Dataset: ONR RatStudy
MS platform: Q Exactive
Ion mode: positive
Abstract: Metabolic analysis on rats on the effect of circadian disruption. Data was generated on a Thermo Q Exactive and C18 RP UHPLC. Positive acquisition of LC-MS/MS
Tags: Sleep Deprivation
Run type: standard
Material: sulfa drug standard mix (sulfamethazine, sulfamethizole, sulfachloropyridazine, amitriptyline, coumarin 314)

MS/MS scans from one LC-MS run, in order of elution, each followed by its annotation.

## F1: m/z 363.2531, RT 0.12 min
57.070:100[C4H9+] 149.023:94[C8H5O3+] 232.927:19 150.027:7 130.018:5 129.125:5
Identity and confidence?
C22H35O4+; most likely C22H34O4 as [M+H]+. No structure assigned. Likely class: Benzene and substituted derivatives.
Possible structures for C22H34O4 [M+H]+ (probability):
  24% Diisoheptyl phthalate, CC(C)CCCCOC(=O)c1ccccc1C(=O)OCCCCC(C)C
  23% Diheptyl phthalate, CCCCCCCOC(=O)c1ccccc1C(=O)OCCCCCCC
  53% none of these

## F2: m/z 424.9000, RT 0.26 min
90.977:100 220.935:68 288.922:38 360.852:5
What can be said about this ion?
Unknown.

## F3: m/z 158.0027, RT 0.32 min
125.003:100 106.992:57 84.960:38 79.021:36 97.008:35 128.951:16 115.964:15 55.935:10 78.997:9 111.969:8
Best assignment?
Unknown.

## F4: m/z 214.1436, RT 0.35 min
182.118:100[C10H16NO2+] 128.951:45 136.112:44[C9H14N+] 146.962:21 196.133:14[C11H18NO2+] 214.144:12[C11H20NO3+ precursor] 84.960:10 141.001:10 183.121:9 190.997:9
Which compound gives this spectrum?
C11H20NO3+; most likely C11H19NO3 as [M+H]+. No structure assigned.

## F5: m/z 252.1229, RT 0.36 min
252.123:100[C13H18NO4+ precursor] 234.113:32[C13H16NO3+] 164.107:12[C10H14NO+] 192.102:9[C11H14NO2+] 232.928:6 235.116:4 84.960:4 220.096:3[C12H14NO3+] 228.914:3 152.047:2
Best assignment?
C13H18NO4+; most likely C13H17NO4 as [M+H]+. No structure assigned.
Possible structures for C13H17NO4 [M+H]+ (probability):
  5% methyl 2-hydroxy-2-(3-morpholin-4-ylphenyl)acetate, COC(=O)C(O)c1cccc(N2CCOCC2)c1
  5% methyl 2-hydroxy-2-(2-morpholin-4-ylphenyl)acetate, COC(=O)C(O)c1ccccc1N1CCOCC1
  90% none of these

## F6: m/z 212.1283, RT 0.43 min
212.128:100[C11H18NO3+ precursor] 194.118:20[C11H16NO2+] 84.960:16 105.034:15[C7H5O+] 149.060:15[C9H9O2+] 152.107:12[C9H14NO+] 83.086:8[C6H11+] 56.965:7 143.996:6 126.091:4
Which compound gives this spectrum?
The ion is C11H18NO3+.

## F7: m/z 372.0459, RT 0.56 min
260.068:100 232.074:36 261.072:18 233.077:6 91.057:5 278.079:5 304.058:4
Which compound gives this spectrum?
No confident match or formula.

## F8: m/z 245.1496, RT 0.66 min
154.086:100[C8H12NO2+] 200.092:87[C9H14NO4+] 126.091:23[C7H12NO+] 155.090:10 182.081:9[C9H12NO3+] 201.095:9
Identity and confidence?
The ion is C11H21N2O4+.
